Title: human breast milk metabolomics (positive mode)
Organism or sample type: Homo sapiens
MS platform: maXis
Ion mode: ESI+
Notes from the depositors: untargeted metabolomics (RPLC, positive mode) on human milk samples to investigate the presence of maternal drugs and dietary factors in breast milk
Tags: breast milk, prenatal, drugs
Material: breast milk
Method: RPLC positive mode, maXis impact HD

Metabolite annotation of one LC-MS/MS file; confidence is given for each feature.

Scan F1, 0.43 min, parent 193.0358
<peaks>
68.995 | 1.6
83.016 | 2.1
87.009 | 6.9 (C3H3O3+)
88.010 | 1.8
96.110 | 1.9
98.984 | 1.5
106.082 | 1.7
111.008 | 100.0 (C5H3O3+ (loss of CH6O4))
112.011 | 5.6
112.934 | 1.6
113.016 | 3.8
115.003 | 6.9 (C4H3O4+ (loss of C2H6O3))
129.018 | 15.6 (C5H5O4+ (loss of CH2O2 + H2O))
130.020 | 2.8
133.014 | 2.0
136.065 | 1.6
137.063 | 2.1
138.854 | 1.7
139.003 | 37.2
140.007 | 2.0
145.064 | 1.6
157.998 | 1.6
</peaks>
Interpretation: [M+H]+ of C6H8O7. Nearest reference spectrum Citric acid, O=C(O)CC(O)(CC(=O)O)C(=O)O; the fit is partial, so an isomer is as likely.

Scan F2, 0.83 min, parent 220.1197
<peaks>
79.055 | 6.5 (C6H7+)
80.050 | 4.9 (C5H6N+)
81.071 | 9.2 (C6H9+)
82.069 | 6.4
85.067 | 5.2 (C5H9O+)
86.109 | 5.8
90.055 | 12.4 (C3H8NO2+)
95.049 | 53.0 (C6H7O+)
96.081 | 18.0 (C6H10N+)
98.024 | 58.6 (C4H4NO2+)
106.068 | 8.4
109.055 | 7.5
113.060 | 12.8 (C6H9O2+)
116.037 | 9.8
124.076 | 100.0 (C7H10NO+ (loss of C2H8O4))
125.079 | 8.2
142.087 | 35.8 (C7H12NO2+ (loss of C2H6O3))
156.104 | 9.3 (C8H14NO2+ (loss of CH2O2 + H2O))
184.096 | 19.0 (C9H14NO3+ (loss of 2 H2O))
201.915 | 5.1
202.107 | 23.4 (C9H16NO4+ (loss of H2O))
220.116 | 6.2 (precursor)
</peaks>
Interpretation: pantothenic acid, CC(C)(CO)C(O)C(=O)NCCC(=O)O; C9H17NO5, [M+H]+. No standard was run. Class: Organooxygen compounds.
Ranked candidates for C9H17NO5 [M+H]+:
pantothenic acid, CC(C)(CO)C(O)C(=O)NCCC(=O)O, p=0.91
other, p=0.09

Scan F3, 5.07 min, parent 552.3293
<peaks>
51.071 | 5.7
96.995 | 4.6
104.107 | 26.9 (C5H14NO+)
119.087 | 4.9 (C9H11+)
120.087 | 5.3
125.000 | 7.6 (C2H6O4P+)
155.091 | 5.1
157.083 | 4.6
167.983 | 4.5
184.074 | 100.0 (C5H15NO4P+)
185.083 | 6.1 (C9H13O4+)
186.080 | 7.7
224.989 | 5.2
267.065 | 4.9
293.214 | 7.0 (C18H29O3+)
314.128 | 4.5
319.083 | 5.7
412.208 | 10.1 (C17H35NO8P+)
440.865 | 4.9
534.318 | 8.9 (C26H49NO8P+ (loss of H2O))
535.330 | 4.6
552.331 | 14.9 (precursor)
</peaks>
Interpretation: Composition C26H51NO9P+; not identified further.

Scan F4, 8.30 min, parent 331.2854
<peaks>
79.054 | 11.8 (C6H7+)
81.073 | 13.9
82.072 | 10.9
82.920 | 12.6
83.083 | 11.4
85.104 | 11.1
89.063 | 10.7
91.055 | 13.0 (C7H7+)
95.086 | 96.3 (C7H11+)
96.092 | 12.1
99.079 | 11.3 (C6H11O+)
109.102 | 100.0 (C8H13+)
110.107 | 22.2
123.115 | 36.4
123.140 | 11.4
149.058 | 17.2
161.102 | 12.3
166.135 | 11.1
221.226 | 18.4 (C16H29+)
239.240 | 22.9 (C16H31O+ (loss of C3H8O3))
257.250 | 15.9 (C16H33O2+ (loss of C3H6O2))
313.274 | 20.1 (C19H37O3+ (loss of H2O))
</peaks>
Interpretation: Composition C19H39O4+; not identified further.
